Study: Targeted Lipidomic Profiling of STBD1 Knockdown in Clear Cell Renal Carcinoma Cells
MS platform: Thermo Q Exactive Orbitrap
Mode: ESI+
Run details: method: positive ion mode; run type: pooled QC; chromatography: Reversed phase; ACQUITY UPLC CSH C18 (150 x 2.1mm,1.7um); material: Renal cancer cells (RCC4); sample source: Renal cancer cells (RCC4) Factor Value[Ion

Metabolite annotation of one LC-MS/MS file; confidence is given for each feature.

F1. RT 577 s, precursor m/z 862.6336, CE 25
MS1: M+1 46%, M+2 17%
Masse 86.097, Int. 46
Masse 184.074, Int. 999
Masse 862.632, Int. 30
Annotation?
C50H89NO8P+; most likely C50H88NO8P as [M+H]+. No structure assigned. Confidence 0.93.
Peak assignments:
m/z 862.632 C50H89NO8P+ precursor
m/z 184.074 C5H15NO4P+
m/z 86.097 C5H12N+

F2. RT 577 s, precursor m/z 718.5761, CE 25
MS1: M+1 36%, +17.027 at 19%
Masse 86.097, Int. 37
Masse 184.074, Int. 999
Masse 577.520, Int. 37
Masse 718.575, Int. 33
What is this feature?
C40H81NO7P+; most likely C40H80NO7P as [M+H]+. No structure assigned. Confidence 0.96.
Peak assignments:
m/z 718.575 C40H81NO7P+ precursor
m/z 184.074 C5H15NO4P+

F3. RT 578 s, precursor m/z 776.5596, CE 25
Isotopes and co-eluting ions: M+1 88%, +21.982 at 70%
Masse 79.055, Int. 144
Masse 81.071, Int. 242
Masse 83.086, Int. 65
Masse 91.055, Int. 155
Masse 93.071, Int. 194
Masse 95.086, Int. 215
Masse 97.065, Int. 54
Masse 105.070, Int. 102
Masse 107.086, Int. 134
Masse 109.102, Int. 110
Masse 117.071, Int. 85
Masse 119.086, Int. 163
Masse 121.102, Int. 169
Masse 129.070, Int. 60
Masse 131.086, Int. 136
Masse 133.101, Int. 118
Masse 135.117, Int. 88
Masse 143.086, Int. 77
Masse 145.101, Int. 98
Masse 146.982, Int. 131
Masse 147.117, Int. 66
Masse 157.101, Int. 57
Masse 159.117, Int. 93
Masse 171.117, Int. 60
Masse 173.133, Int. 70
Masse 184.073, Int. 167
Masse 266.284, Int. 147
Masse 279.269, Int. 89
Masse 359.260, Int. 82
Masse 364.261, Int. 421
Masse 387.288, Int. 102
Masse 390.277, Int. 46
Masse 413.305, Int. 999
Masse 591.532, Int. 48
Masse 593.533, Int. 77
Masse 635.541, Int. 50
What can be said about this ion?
Ion formula C45H79NO7P+; adduct and structure open. Class: Glycerophospholipids. Confidence 0.99.
Peak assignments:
m/z 593.533 C41H69O2+
m/z 413.305 C20H46O6P+
m/z 359.260 C23H35O3+
m/z 279.269 C19H35O+
m/z 184.073 C9H12O4+•
m/z 173.133 C13H17+
m/z 171.117 C13H15+
m/z 159.117 C12H15+
m/z 157.101 C12H13+
m/z 147.117 C11H15+
m/z 145.101 C11H13+
m/z 143.086 C11H11+
m/z 135.117 C10H15+
m/z 133.101 C10H13+
m/z 131.086 C10H11+
m/z 129.070 C10H9+
m/z 121.102 C9H13+
m/z 119.086 C9H11+
m/z 117.071 C9H9+
m/z 109.102 C8H13+
m/z 107.086 C8H11+
m/z 105.070 C8H9+
m/z 97.065 C6H9O+
m/z 95.086 C7H11+
m/z 93.071 C7H9+
m/z 91.055 C7H7+
m/z 83.086 C6H11+
m/z 81.071 C6H9+
m/z 79.055 C6H7+

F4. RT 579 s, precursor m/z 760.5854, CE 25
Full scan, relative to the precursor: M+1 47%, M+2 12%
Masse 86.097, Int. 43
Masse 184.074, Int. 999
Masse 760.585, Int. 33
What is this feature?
C42H83NO8P+; most likely C42H82NO8P as [M+H]+. No structure assigned. Class: Glycerophospholipids. Confidence 0.94.
Peak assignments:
m/z 760.585 C42H83NO8P+ precursor
m/z 184.074 C5H15NO4P+
m/z 86.097 C5H12N+

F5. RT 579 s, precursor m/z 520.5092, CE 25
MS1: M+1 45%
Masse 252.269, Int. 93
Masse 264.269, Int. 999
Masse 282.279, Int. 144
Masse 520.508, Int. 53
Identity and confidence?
Cer 18:1;O2/16:0, C34H67NO3, [M+H-H2O]+; ceramide by its class-specific fragments. Double-bond positions are not determined.
